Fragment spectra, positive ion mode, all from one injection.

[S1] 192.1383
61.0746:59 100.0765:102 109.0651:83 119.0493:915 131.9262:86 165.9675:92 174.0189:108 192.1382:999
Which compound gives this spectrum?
C12H17NO, seen as [M+H]+; assigned to DEET, CCN(CC)C(=O)c1cccc(C)c1. RT 21.4 min.
Annotated peaks: m/z 100.0765 C5H10NO+ from *C(=O)N(CC)CC; m/z 109.0651 C7H9O+ loss of C5H9N; m/z 119.0493 C8H7O+ from *C(=O)c1cccc(C)c1; m/z 192.1382 C12H18NO+ precursor
Possible structures for C12H17NO [M+H]+ (probability): 91% DEET, CCN(CC)C(=O)c1cccc(C)c1; 9% not listed

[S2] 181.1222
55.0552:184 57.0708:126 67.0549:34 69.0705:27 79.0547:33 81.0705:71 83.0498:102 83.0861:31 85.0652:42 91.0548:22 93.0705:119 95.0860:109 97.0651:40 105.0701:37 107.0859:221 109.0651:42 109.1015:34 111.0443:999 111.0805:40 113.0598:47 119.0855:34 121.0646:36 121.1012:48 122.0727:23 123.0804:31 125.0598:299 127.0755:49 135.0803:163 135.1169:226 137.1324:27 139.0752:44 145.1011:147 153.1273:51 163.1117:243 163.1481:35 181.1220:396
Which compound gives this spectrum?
Composition C11H17O2+; not identified further. RT 21.8 min.
Annotated peaks: m/z 55.0552 C4H7+ loss of C7H10O2; m/z 57.0708 C4H9+ loss of C7H8O2; m/z 81.0705 C6H9+ loss of C5H8O2; m/z 83.0498 C5H7O+ loss of C6H10O; m/z 85.0652 C5H9O+ loss of C6H8O; m/z 93.0705 C7H9+ loss of C4H8O2; m/z 95.0860 C7H11+ loss of C4H6O2; m/z 107.0859 C8H11+ loss of C3H6O2; m/z 109.0651 C7H9O+ loss of C4H8O; m/z 111.0443 C6H7O2+ loss of C5H10; m/z 113.0598 C6H9O2+ loss of C5H8; m/z 121.1012 C9H13+ loss of C2H4O2; m/z 125.0598 C7H9O2+ loss of C4H8; m/z 127.0755 C7H11O2+ loss of C4H6; m/z 135.0803 C9H11O+ loss of C2H6O; m/z 135.1169 C10H15+ loss of CH2O2; m/z 139.0752 C8H11O2+ loss of C3H6; m/z 145.1011 C11H13+ loss of 2 H2O; m/z 153.1273 C10H17O+ loss of CO; m/z 163.1117 C11H15O+ loss of H2O; m/z 181.1220 C11H17O2+ precursor

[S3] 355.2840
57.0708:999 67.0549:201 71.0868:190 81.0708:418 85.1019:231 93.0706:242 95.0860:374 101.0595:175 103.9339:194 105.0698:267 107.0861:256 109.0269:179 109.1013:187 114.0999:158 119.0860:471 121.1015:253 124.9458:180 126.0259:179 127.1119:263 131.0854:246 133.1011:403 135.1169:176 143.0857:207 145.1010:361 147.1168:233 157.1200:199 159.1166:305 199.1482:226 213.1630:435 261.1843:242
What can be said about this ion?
Composition C21H39O4+; not identified further. RT 23.7 min.
Annotated peaks: m/z 57.0708 C4H9+; m/z 67.0549 C5H7+; m/z 81.0708 C6H9+; m/z 85.1019 C6H13+; m/z 93.0706 C7H9+; m/z 95.0860 C7H11+; m/z 101.0595 C5H9O2+; m/z 105.0698 C8H9+; m/z 107.0861 C8H11+; m/z 109.1013 C8H13+; m/z 119.0860 C9H11+; m/z 121.1015 C9H13+; m/z 127.1119 C8H15O+; m/z 131.0854 C10H11+; m/z 133.1011 C10H13+; m/z 135.1169 C10H15+; m/z 143.0857 C11H11+; m/z 145.1010 C11H13+; m/z 147.1168 C11H15+; m/z 159.1166 C12H15+ loss of C9H24O4

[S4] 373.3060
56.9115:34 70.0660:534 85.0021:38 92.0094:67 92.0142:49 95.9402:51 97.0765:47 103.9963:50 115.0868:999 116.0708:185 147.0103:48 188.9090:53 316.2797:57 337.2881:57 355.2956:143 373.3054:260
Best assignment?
Likely formula C20H40N2O4 ([M+H]+, ion C20H41N2O4+). Class: Carboxylic acids and derivatives. RT 24.3 min.
Annotated peaks: m/z 70.0660 C4H8N+; m/z 97.0765 C5H9N2+; m/z 115.0868 C5H11N2O+; m/z 116.0708 C5H10NO2+; m/z 355.2956 C20H39N2O3+ loss of H2O; m/z 373.3054 C20H41N2O4+ precursor

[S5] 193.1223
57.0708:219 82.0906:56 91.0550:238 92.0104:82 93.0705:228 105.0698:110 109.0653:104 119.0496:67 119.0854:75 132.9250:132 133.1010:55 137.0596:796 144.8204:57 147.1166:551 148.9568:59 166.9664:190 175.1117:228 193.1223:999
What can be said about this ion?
Likely formula C12H16O2 ([M+H]+, ion C12H17O2+). RT 26.0 min.
Annotated peaks: m/z 57.0708 C4H9+ loss of C8H8O2; m/z 91.0550 C7H7+ loss of C5H10O2; m/z 93.0705 C7H9+ loss of C5H8O2; m/z 105.0698 C8H9+ loss of C4H8O2; m/z 109.0653 C7H9O+ loss of C5H8O; m/z 119.0496 C8H7O+ loss of C4H10O; m/z 119.0854 C9H11+ loss of C3H6O2; m/z 133.1010 C10H13+ loss of C2H4O2; m/z 137.0596 C8H9O2+ loss of C4H8; m/z 147.1166 C11H15+ loss of CH2O2; m/z 175.1117 C12H15O+ loss of H2O; m/z 193.1223 C12H17O2+ precursor
Possible structures for C12H16O2 [M+H]+ (probability): 48% ibufenac, CC(C)Cc1ccc(CC(=O)O)cc1; 12% Senkyunolide A, CCCCC1OC(=O)C2=C1CCC=C2; 8% 2-(4-butan-2-ylphenyl)acetic acid, CCC(C)c1ccc(CC(=O)O)cc1; 5% 3-butan-2-yl-4,5-dihydro-3H-2-benzofuran-1-one, CCC(C)C1OC(=O)C2=C1CCC=C2; 27% not listed

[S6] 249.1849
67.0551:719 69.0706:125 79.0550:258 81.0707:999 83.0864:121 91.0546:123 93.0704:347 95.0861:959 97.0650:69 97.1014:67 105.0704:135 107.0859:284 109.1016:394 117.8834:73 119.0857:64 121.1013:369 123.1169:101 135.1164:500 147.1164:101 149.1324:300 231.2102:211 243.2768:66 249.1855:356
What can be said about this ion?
Composition C16H25O2+; not identified further. RT 27.6 min.
Annotated peaks: m/z 67.0551 C5H7+ loss of C11H18O2; m/z 69.0706 C5H9+ loss of C11H16O2; m/z 79.0550 C6H7+ loss of C10H18O2; m/z 81.0707 C6H9+ loss of C10H16O2; m/z 83.0864 C6H11+ loss of C10H14O2; m/z 91.0546 C7H7+ loss of C9H18O2; m/z 93.0704 C7H9+ loss of C9H16O2; m/z 95.0861 C7H11+ loss of C9H14O2; m/z 97.0650 C6H9O+ loss of C10H16O; m/z 97.1014 C7H13+ loss of C9H12O2; m/z 105.0704 C8H9+ loss of C8H16O2; m/z 107.0859 C8H11+ loss of C8H14O2; m/z 109.1016 C8H13+ loss of C8H12O2; m/z 119.0857 C9H11+ loss of C7H14O2; m/z 121.1013 C9H13+ loss of C7H12O2; m/z 123.1169 C9H15+ loss of C7H10O2; m/z 135.1164 C10H15+ loss of C6H10O2; m/z 147.1164 C11H15+ loss of C5H10O2; m/z 149.1324 C11H17+ loss of C5H8O2; m/z 249.1855 C16H25O2+ precursor

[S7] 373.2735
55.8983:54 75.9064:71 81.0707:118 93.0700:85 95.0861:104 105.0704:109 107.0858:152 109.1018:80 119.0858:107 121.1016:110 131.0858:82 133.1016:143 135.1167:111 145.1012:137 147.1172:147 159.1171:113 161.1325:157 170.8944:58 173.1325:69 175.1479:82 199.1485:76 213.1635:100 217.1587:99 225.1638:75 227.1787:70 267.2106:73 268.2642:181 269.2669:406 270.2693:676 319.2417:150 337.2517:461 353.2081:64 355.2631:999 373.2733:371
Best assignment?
Composition C24H37O3+; not identified further. Class: Steroids and steroid derivatives. RT 29.7 min.
Annotated peaks: m/z 81.0707 C6H9+; m/z 93.0700 C7H9+; m/z 95.0861 C7H11+; m/z 105.0704 C8H9+; m/z 107.0858 C8H11+; m/z 109.1018 C8H13+; m/z 119.0858 C9H11+; m/z 121.1016 C9H13+; m/z 131.0858 C10H11+; m/z 133.1016 C10H13+; m/z 135.1167 C10H15+; m/z 145.1012 C11H13+; m/z 147.1172 C11H15+; m/z 159.1171 C12H15+; m/z 161.1325 C12H17+; m/z 173.1325 C13H17+; m/z 175.1479 C13H19+ loss of C11H18O3; m/z 199.1485 C15H19+ loss of C9H18O3; m/z 213.1635 C16H21+ loss of C8H16O3; m/z 217.1587 C15H21O+ loss of C9H16O2; m/z 225.1638 C17H21+ loss of C7H16O3; m/z 267.2106 C20H27+ loss of C4H10O3; m/z 355.2631 C24H35O2+ loss of H2O; m/z 373.2733 C24H37O3+ precursor
Possible structures (probability): 24% 3a,7k-chenodeoxy-cholic-acid, CC(CCC(=O)O)C1CCC2C3C(=O)CC4CC(O)CCC4(C)C3CCC12C as [M+H-H2O]+; 10% 6beta-Hydroxy-3-oxo-5beta-cholan-24-oic Acid, CC(CCC(=O)O)C1CCC2C3CC(O)C4CC(=O)CCC4(C)C3CCC12C as [M+H-H2O]+; 7% CC1CCC(=O)OC12CCC1C3CCC4CC(=O)CCC4(C)C3CCC12C as [M+H]+; 5% 12alpha-hydroxy-3-oxo-5beta-cholan-24-oate, CC(CCC(=O)O)C1CCC2C3CCC4CC(=O)CCC4(C)C3CC(O)C12C as [M+H-H2O]+; 54% not listed

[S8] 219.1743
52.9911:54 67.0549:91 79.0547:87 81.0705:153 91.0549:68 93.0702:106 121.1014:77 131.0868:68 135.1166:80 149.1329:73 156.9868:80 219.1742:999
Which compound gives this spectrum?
Composition C15H23O+; not identified further. RT 31.4 min.
Annotated peaks: m/z 67.0549 C5H7+ loss of C10H16O; m/z 79.0547 C6H7+ loss of C9H16O; m/z 81.0705 C6H9+ loss of C9H14O; m/z 91.0549 C7H7+ loss of C8H16O; m/z 93.0702 C7H9+ loss of C8H14O; m/z 121.1014 C9H13+ loss of C6H10O; m/z 131.0868 C10H11+ loss of C5H12O; m/z 135.1166 C10H15+ loss of C5H8O; m/z 149.1329 C11H17+ loss of C4H6O; m/z 219.1742 C15H23O+ precursor

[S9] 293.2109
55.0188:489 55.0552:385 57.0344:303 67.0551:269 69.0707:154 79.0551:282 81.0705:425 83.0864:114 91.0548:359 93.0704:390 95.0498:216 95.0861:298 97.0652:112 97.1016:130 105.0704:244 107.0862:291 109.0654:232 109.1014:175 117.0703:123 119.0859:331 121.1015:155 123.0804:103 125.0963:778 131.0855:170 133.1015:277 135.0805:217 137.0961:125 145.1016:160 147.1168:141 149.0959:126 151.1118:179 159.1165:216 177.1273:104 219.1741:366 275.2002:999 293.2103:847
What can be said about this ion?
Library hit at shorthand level: FA 18:2;O3 | C18H32O5 | [M+H-2H2O]+. The places of the oxygens and of any double bond are not determined. RT 31.6 min.
Annotated peaks: m/z 55.0188 C3H3O+; m/z 55.0552 C4H7+; m/z 67.0551 C5H7+; m/z 69.0707 C5H9+; m/z 79.0551 C6H7+; m/z 81.0705 C6H9+; m/z 83.0864 C6H11+; m/z 91.0548 C7H7+; m/z 93.0704 C7H9+; m/z 95.0498 C6H7O+ loss of C12H22O2; m/z 95.0861 C7H11+ loss of C11H18O3; m/z 97.0652 C6H9O+ loss of C12H20O2; m/z 97.1016 C7H13+ loss of C11H16O3; m/z 105.0704 C8H9+ loss of C10H20O3; m/z 107.0862 C8H11+ loss of C10H18O3; m/z 109.0654 C7H9O+ loss of C11H20O2; m/z 109.1014 C8H13+ loss of C10H16O3; m/z 117.0703 C9H9+ loss of C9H20O3; m/z 119.0859 C9H11+ loss of C9H18O3; m/z 121.1015 C9H13+ loss of C9H16O3; m/z 123.0804 C8H11O+ loss of C10H18O2; m/z 125.0963 C8H13O+ loss of C10H16O2; m/z 131.0855 C10H11+ loss of C8H18O3; m/z 133.1015 C10H13+ loss of C8H16O3; m/z 135.0805 C9H11O+ loss of C9H18O2; m/z 137.0961 C9H13O+ loss of C9H16O2; m/z 145.1016 C11H13+ loss of C7H16O3; m/z 147.1168 C11H15+ loss of C7H14O3; m/z 149.0959 C10H13O+ loss of C8H16O2; m/z 151.1118 C10H15O+ loss of C8H14O2; m/z 159.1165 C12H15+ loss of C6H14O3; m/z 293.2103 C18H29O3+ precursor

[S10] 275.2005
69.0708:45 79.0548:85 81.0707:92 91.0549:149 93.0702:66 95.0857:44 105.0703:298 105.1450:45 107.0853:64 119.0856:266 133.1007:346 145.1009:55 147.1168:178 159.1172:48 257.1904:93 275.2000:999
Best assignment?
Composition C18H27O2+; not identified further. RT 31.6 min.
Annotated peaks: m/z 69.0708 C5H9+; m/z 79.0548 C6H7+ loss of C12H20O2; m/z 81.0707 C6H9+ loss of C12H18O2; m/z 91.0549 C7H7+ loss of C11H20O2; m/z 93.0702 C7H9+ loss of C11H18O2; m/z 95.0857 C7H11+ loss of C11H16O2; m/z 105.0703 C8H9+ loss of C10H18O2; m/z 107.0853 C8H11+ loss of C10H16O2; m/z 119.0856 C9H11+ loss of C9H16O2; m/z 133.1007 C10H13+ loss of C8H14O2; m/z 145.1009 C11H13+ loss of C7H14O2; m/z 147.1168 C11H15+ loss of C7H12O2; m/z 159.1172 C12H15+ loss of C6H12O2; m/z 257.1904 C18H25O+ loss of H2O; m/z 275.2000 C18H27O2+ precursor

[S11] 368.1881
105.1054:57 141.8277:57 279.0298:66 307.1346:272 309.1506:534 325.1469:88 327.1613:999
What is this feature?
Unassigned. RT 31.6 min.

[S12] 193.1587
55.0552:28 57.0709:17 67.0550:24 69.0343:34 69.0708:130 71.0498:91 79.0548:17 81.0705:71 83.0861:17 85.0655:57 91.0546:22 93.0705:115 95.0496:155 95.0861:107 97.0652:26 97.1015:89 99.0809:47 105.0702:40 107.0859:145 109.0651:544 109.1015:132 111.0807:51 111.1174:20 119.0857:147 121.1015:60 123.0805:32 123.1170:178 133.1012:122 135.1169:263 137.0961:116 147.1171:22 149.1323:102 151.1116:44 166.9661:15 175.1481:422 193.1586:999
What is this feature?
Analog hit: 12-Hydroxy lauric acid | O=C(O)CCCCCCCCCCCO | [M+H-2H2O]+ | delta +12.0000 | +C. That gives C13H21O+. The formula is firmer than the structure. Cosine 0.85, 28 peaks. RT 32.6 min.
Annotated peaks: m/z 55.0552 C4H7+ loss of C9H14O; m/z 57.0709 C4H9+ loss of C9H12O; m/z 67.0550 C5H7+ loss of C8H14O; m/z 69.0343 C4H5O+ loss of C9H16; m/z 69.0708 C5H9+ loss of C8H12O; m/z 71.0498 C4H7O+ loss of C9H14; m/z 79.0548 C6H7+ loss of C7H14O; m/z 81.0705 C6H9+ loss of C7H12O; m/z 83.0861 C6H11+ loss of C7H10O; m/z 85.0655 C5H9O+ loss of C8H12; m/z 91.0546 C7H7+ loss of C6H14O; m/z 93.0705 C7H9+ loss of C6H12O; m/z 95.0496 C6H7O+ loss of C7H14; m/z 95.0861 C7H11+ loss of C6H10O; m/z 97.0652 C6H9O+ loss of C7H12; m/z 97.1015 C7H13+ loss of C6H8O; m/z 99.0809 C6H11O+ loss of C7H10; m/z 105.0702 C8H9+ loss of C5H12O; m/z 107.0859 C8H11+ loss of C5H10O; m/z 109.0651 C7H9O+ loss of C6H12; m/z 109.1015 C8H13+ loss of C5H8O; m/z 111.0807 C7H11O+ loss of C6H10; m/z 111.1174 C8H15+ loss of C5H6O; m/z 119.0857 C9H11+ loss of C4H10O; m/z 121.1015 C9H13+ loss of C4H8O; m/z 123.0805 C8H11O+ loss of C5H10; m/z 123.1170 C9H15+ loss of C4H6O; m/z 133.1012 C10H13+ loss of C3H8O; m/z 135.1169 C10H15+ loss of C3H6O; m/z 137.0961 C9H13O+ loss of C4H8; m/z 147.1171 C11H15+ loss of C2H6O; m/z 149.1323 C11H17+ loss of C2H4O; m/z 151.1116 C10H15O+ loss of C3H6; m/z 175.1481 C13H19+ loss of H2O; m/z 193.1586 C13H21O+ precursor

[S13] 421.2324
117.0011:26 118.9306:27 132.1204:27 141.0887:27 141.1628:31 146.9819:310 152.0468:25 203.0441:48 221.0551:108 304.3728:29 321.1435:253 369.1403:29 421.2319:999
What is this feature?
Likely formula C18H39O7P ([M+Na]+, ion C18H39NaO7P+). RT 34.1 min.
Annotated peaks: m/z 141.0887 C6H14NaO2+; m/z 146.9819 C2H5NaO4P+; m/z 203.0441 C6H13NaO4P+; m/z 221.0551 C6H15NaO5P+; m/z 421.2319 C18H39NaO7P+ precursor
Possible structures for C18H39O7P [M+Na]+ (probability): 17% Tri(butoxyethyl)phosphate, CCCCOCCOP(=O)(OCCOCCCC)OCCOCCCC; 83% not listed

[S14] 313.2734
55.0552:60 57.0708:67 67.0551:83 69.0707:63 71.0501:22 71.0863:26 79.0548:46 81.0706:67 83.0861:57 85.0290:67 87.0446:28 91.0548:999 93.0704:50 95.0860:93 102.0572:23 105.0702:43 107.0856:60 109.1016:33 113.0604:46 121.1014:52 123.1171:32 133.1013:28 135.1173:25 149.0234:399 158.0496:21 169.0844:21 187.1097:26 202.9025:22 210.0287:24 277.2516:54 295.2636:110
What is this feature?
Composition C19H37O3+; not identified further. RT 34.9 min.
Annotated peaks: m/z 55.0552 C4H7+; m/z 57.0708 C4H9+; m/z 67.0551 C5H7+; m/z 69.0707 C5H9+; m/z 79.0548 C6H7+; m/z 81.0706 C6H9+; m/z 83.0861 C6H11+; m/z 85.0290 C4H5O2+; m/z 91.0548 C7H7+; m/z 93.0704 C7H9+; m/z 95.0860 C7H11+; m/z 105.0702 C8H9+; m/z 107.0856 C8H11+; m/z 113.0604 C6H9O2+; m/z 121.1014 C9H13+ loss of C10H24O3; m/z 295.2636 C19H35O2+ loss of H2O

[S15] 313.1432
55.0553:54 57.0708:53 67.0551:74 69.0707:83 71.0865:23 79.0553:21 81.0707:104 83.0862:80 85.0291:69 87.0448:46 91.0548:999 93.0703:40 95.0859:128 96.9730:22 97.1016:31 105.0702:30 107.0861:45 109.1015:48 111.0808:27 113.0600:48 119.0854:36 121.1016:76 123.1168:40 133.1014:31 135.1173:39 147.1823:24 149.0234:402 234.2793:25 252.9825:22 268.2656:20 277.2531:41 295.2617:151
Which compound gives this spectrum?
Likely formula C19H20O4 ([M+H]+, ion C19H21O4+). RT 34.9 min.
Annotated peaks: m/z 55.0553 C4H7+; m/z 57.0708 C4H9+; m/z 67.0551 C5H7+; m/z 69.0707 C5H9+; m/z 81.0707 C6H9+; m/z 83.0862 C6H11+; m/z 85.0291 C4H5O2+; m/z 87.0448 C4H7O2+; m/z 91.0548 C7H7+; m/z 93.0703 C7H9+; m/z 95.0859 C7H11+; m/z 107.0861 C8H11+; m/z 109.1015 C8H13+; m/z 113.0600 C6H9O2+; m/z 121.1016 C9H13+ loss of C10H8O4; m/z 149.0234 C8H5O3+ loss of C11H16O
Possible structures for C19H20O4 [M+H]+ (probability): 12% Benzyl butyl phthalate, CCCCOC(=O)c1ccccc1C(=O)OCc1ccccc1; 88% not listed

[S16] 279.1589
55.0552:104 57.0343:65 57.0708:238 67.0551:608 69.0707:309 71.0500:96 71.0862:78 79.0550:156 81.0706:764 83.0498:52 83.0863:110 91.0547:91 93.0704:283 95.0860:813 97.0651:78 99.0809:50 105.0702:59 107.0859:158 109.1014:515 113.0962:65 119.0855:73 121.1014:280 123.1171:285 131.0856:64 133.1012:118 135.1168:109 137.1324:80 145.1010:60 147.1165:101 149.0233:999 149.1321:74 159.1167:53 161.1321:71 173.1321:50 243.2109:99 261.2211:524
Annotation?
Likely formula C16H22O4 ([M+H]+, ion C16H23O4+). RT 34.9 min.
Annotated peaks: m/z 55.0552 C4H7+; m/z 57.0343 C3H5O+; m/z 57.0708 C4H9+; m/z 67.0551 C5H7+; m/z 69.0707 C5H9+; m/z 71.0500 C4H7O+; m/z 71.0862 C5H11+; m/z 79.0550 C6H7+; m/z 81.0706 C6H9+ loss of C10H14O4; m/z 83.0498 C5H7O+ loss of C11H16O3; m/z 83.0863 C6H11+ loss of C10H12O4; m/z 91.0547 C7H7+ loss of C9H16O4; m/z 93.0704 C7H9+ loss of C9H14O4; m/z 95.0860 C7H11+ loss of C9H12O4; m/z 97.0651 C6H9O+ loss of C10H14O3; m/z 99.0809 C6H11O+ loss of C10H12O3; m/z 105.0702 C8H9+ loss of C8H14O4; m/z 107.0859 C8H11+ loss of C8H12O4; m/z 109.1014 C8H13+ loss of C8H10O4; m/z 113.0962 C7H13O+ loss of C9H10O3; m/z 119.0855 C9H11+ loss of C7H12O4; m/z 121.1014 C9H13+ loss of C7H10O4; m/z 123.1171 C9H15+ loss of C7H8O4; m/z 131.0856 C10H11+ loss of C6H12O4; m/z 133.1012 C10H13+ loss of C6H10O4; m/z 135.1168 C10H15+ loss of C6H8O4; m/z 137.1324 C10H17+ loss of C6H6O4; m/z 145.1010 C11H13+ loss of C5H10O4; m/z 147.1165 C11H15+ loss of C5H8O4; m/z 149.0233 C8H5O3+ loss of C8H18O; m/z 149.1321 C11H17+ loss of C5H6O4; m/z 159.1167 C12H15+ loss of C4H8O4; m/z 161.1321 C12H17+ loss of C4H6O4; m/z 173.1321 C13H17+ loss of C3H6O4

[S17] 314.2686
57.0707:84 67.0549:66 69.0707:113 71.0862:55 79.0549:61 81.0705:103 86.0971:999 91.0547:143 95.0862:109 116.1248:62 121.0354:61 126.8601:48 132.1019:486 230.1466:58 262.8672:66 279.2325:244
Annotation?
Composition C18H36NO3+; not identified further. RT 35.4 min.
Annotated peaks: m/z 57.0707 C4H9+; m/z 67.0549 C5H7+; m/z 69.0707 C5H9+; m/z 71.0862 C5H11+; m/z 79.0549 C6H7+; m/z 81.0705 C6H9+; m/z 86.0971 C5H12N+; m/z 91.0547 C7H7+; m/z 95.0862 C7H11+; m/z 132.1019 C6H14NO2+ loss of C12H22O; m/z 279.2325 C18H31O2+ loss of H2O + NH3

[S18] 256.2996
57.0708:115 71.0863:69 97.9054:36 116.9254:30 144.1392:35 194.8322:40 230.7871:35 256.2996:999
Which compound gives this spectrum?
Composition C17H38N+; not identified further. RT 35.6 min.
Annotated peaks: m/z 57.0708 C4H9+ loss of C13H29N; m/z 71.0863 C5H11+ loss of C12H27N; m/z 256.2996 C17H38N+ precursor

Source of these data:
Acquired on: Q Exactive
Study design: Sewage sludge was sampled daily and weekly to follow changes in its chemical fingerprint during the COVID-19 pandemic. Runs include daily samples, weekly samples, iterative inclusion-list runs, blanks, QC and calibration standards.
Material: sewage sludge
Method: iterative inclusion list acquisition
Dataset: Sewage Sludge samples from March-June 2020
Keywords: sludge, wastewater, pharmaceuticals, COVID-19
